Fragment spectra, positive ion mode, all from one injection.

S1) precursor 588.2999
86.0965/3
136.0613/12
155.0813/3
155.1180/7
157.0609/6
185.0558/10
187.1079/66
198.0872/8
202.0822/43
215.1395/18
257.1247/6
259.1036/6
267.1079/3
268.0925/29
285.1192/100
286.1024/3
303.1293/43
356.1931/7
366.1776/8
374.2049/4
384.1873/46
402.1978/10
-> Likely formula C24H41N7O10 ([M+H]+, ion C24H42N7O10+). Likely class: Carboxylic acids and derivatives. Eluted at 0.8 min.

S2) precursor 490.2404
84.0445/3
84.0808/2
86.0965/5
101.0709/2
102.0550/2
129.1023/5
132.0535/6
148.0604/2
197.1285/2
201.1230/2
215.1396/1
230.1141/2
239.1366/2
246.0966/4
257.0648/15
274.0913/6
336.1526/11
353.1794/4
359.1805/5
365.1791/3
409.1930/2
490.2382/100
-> Likely formula C20H33N7O6 ([M+Na]+, ion C20H33N7NaO6+). Likely class: Polypeptides. Eluted at 0.7 min.
Candidates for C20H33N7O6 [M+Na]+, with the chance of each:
- COC(=O)C(C)NC(=O)C(CC(C)C)NC(=O)C(CC(N)=O)NC(=O)C(N)Cc1cnc[nH]1 (in silico): 0.11
- other: 0.89

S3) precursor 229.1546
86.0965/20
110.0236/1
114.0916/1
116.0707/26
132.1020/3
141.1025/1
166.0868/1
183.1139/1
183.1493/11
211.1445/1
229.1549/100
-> Likely formula C11H20N2O3 ([M+H]+, ion C11H21N2O3+). Likely class: Carboxylic acids and derivatives. Eluted at 0.7 min.
Candidates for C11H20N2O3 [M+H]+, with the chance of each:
- Leucylproline, CC(C)CC(N)C(=O)N1CCCC1C(=O)O: 0.05
- Pro-ile, CCC(C)C(NC(=O)C1CCCN1)C(=O)O: 0.04
- H-Ile-Pro-OH, CCC(C)C(N)C(=O)N1CCCC1C(=O)O: 0.04
- other: 0.87

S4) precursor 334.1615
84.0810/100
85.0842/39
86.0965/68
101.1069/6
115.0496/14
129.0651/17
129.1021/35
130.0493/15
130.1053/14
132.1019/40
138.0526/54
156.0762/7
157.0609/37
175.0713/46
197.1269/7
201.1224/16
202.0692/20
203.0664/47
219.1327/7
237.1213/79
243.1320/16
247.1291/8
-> Likely formula C13H23N3O7 ([M+H]+, ion C13H24N3O7+). Likely class: Polypeptides. Eluted at 0.7 min.

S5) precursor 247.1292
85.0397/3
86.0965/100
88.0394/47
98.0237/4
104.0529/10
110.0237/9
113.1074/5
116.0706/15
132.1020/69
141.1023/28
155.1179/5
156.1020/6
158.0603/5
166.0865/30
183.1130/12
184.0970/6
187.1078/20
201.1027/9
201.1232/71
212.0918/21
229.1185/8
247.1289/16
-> [M+H]+ of aspartylleucine (C10H18N2O5); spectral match. CC(C)CC(NC(=O)C(N)CC(=O)O)C(=O)O Isomers are not excluded. Compound class: Organic acids and derivatives / Carboxylic acids and derivatives. Eluted at 0.7 min.

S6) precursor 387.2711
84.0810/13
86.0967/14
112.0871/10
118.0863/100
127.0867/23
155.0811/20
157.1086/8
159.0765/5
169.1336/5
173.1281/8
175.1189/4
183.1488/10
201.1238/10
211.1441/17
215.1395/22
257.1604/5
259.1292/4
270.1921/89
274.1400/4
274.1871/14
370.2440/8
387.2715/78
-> Likely formula C17H34N6O4 ([M+H]+, ion C17H35N6O4+). Eluted at 0.8 min.

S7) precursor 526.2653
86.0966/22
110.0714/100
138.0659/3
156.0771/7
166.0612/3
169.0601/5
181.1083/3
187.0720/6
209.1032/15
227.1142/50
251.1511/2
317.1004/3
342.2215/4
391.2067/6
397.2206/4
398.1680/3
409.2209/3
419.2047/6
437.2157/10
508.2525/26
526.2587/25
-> Likely formula C22H35N7O8 ([M+H]+, ion C22H36N7O8+). Likely class: Polypeptides. Eluted at 0.7 min.
Candidates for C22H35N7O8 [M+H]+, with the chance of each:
- CCC(C)C(NC(=O)CNC(=O)C(N)CCC(=O)O)C(=O)NC(Cc1cnc[nH]1)C(=O)NC(C)C(=O)O (in silico): 0.14
- CC(C)CC(NC(=O)CNC(=O)C(N)CCC(=O)O)C(=O)NC(Cc1cnc[nH]1)C(=O)NC(C)C(=O)O: 0.08
- other: 0.78

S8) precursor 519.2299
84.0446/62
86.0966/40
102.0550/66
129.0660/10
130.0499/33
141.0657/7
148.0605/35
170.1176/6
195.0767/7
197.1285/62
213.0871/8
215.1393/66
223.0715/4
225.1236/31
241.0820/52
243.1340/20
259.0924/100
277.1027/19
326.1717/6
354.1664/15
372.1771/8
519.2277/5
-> Likely formula C21H34N4O11 ([M+H]+, ion C21H35N4O11+). Likely class: Polypeptides. Eluted at 0.7 min.
Candidates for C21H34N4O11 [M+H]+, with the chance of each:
- CC(C)CC(NC(=O)C(N)CCC(=O)O)C(=O)NC(CCC(=O)O)C(=O)NC(CCC(=O)O)C(=O)O (in silico): 0.15
- other: 0.85

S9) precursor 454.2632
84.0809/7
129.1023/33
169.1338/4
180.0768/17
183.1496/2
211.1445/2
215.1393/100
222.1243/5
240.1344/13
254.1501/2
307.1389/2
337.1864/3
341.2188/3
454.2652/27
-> Not annotated. Eluted at 0.7 min.

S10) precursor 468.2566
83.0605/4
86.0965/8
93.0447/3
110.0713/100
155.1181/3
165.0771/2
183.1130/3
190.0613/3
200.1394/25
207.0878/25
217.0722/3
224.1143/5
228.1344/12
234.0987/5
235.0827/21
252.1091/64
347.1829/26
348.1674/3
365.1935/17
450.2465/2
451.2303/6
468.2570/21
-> Likely formula C20H33N7O6 ([M+H]+, ion C20H34N7O6+). Likely class: Polypeptides. Eluted at 0.7 min.

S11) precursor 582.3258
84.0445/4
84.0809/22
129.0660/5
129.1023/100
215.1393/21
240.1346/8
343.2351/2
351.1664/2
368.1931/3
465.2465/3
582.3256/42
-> Composition C26H44N7O8+; not identified further. Eluted at 0.7 min.

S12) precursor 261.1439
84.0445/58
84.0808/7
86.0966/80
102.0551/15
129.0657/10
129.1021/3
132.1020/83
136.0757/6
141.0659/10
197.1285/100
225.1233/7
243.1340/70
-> Likely formula C11H20N2O5 ([M+H]+, ion C11H21N2O5+). Likely class: Carboxylic acids and derivatives. Eluted at 0.7 min.
Candidates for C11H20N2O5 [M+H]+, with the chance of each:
- Glu-Leu, CC(C)CC(NC(=O)C(N)CCC(=O)O)C(=O)O: 0.50
- glutamylisoleucine, CCC(C)C(NC(=O)C(N)CCC(=O)O)C(=O)O: 0.04
- other: 0.46

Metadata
Sample origin: Bacillus subtilis
Instrument: Q-Exactive
Genotype: surfactin (srf) knockout
Data set: SystemWide MS course MZmine-GNPS tutorial Test Data
Tags: Metabolomics, MZmine, GNPS, test data
